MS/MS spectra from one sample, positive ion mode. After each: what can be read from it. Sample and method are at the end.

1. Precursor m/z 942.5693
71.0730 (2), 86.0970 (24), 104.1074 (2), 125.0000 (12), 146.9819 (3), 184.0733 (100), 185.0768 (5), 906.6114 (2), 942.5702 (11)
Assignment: No annotation. Retention 347 s.

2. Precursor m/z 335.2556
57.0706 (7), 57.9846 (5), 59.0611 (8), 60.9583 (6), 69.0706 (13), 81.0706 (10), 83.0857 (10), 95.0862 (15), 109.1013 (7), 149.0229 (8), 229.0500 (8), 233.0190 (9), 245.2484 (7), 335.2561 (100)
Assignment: Ion formula C19H36NaO3+; adduct and structure open. This ion alone may not settle the call. Estimated probability 0.93. Retention 143 s.
Assigned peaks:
335.2561: C19H36NaO3+ (precursor)
245.2484: C15H33O2+ loss of C4H3NaO
109.1013: C8H13+
95.0862: C7H11+
83.0857: C6H11+
81.0706: C6H9+
69.0706: C5H9+
57.0706: C4H9+

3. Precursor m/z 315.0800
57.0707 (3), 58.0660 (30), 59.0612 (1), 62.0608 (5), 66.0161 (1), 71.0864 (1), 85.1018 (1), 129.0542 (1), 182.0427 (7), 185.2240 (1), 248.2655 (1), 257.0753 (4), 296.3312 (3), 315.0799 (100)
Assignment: [M+Na]+ of C10H16N2O8: EDTA, O=C(O)CN(CCN(CC(=O)O)CC(=O)O)CC(=O)O. Estimated probability 1.00. Retention 150 s.
Ranked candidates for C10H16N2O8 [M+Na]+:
EDTA, O=C(O)CN(CCN(CC(=O)O)CC(=O)O)CC(=O)O 100%
other 0%
Assigned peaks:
315.0799: C10H16N2NaO8+ (precursor)
257.0753: C8H14N2NaO6+ loss of C2H2O2
182.0427: C6H9NNaO4+
71.0864: C5H11+
62.0608: C2H8NO+
58.0660: C3H8N+
57.0707: C4H9+

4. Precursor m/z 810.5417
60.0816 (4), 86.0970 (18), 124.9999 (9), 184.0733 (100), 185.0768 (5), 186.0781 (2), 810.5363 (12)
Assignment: Unknown. Retention 255 s.

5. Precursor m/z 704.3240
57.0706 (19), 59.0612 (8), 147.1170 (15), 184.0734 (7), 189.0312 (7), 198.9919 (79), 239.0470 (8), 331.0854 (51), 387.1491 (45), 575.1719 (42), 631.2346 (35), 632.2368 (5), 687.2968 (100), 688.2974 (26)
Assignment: Level 4: C38H43F2N5O6 | [M+H]+. Retention 168 s.
Assigned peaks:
687.2968: C38H41F2N4O6+ loss of NH3
631.2346: C34H33F2N4O6+ loss of C4H11N
575.1719: C30H25F2N4O6+
147.1170: C11H15+
59.0612: C2H7N2+
57.0706: C4H9+

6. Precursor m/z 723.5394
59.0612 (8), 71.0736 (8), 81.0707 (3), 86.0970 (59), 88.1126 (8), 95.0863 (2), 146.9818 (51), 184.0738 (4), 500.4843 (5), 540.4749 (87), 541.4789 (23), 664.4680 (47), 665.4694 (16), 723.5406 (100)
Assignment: C39H77N2NaO6P+; most likely C39H77N2O6P as [M+Na]+. No structure assigned. Class: Sphingolipids. Estimated probability 0.96. Retention 337 s.
Assigned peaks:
723.5406: C39H77N2NaO6P+ (precursor)
664.4680: C36H68NNaO6P+ loss of C3H9N
540.4749: C34H63NNaO2+
146.9818: C2H5NaO4P+
88.1126: C5H14N+
86.0970: C5H12N+
59.0612: C2H7N2+

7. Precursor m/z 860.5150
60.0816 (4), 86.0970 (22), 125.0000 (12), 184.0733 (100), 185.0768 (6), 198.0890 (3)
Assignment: No confident match or formula. Retention 304 s.

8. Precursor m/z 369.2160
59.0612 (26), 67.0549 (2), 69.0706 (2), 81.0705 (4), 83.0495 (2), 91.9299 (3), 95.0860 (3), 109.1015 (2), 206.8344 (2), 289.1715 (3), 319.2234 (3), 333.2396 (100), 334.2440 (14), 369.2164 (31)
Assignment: C19H35ClNaO3+; most likely C19H35ClO3 as [M+Na]+. No structure assigned. Estimated probability 0.91. Retention 114 s.
Assigned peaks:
369.2164: C19H35ClNaO3+ (precursor)
333.2396: C19H34NaO3+ loss of HCl

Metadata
Species: Homo sapiens
Material: plasma
Extract: chloroform/methanol (2:1)
Dataset: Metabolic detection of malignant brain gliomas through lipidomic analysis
Keywords: Malignant brain gliomas, Lipidomics
Repository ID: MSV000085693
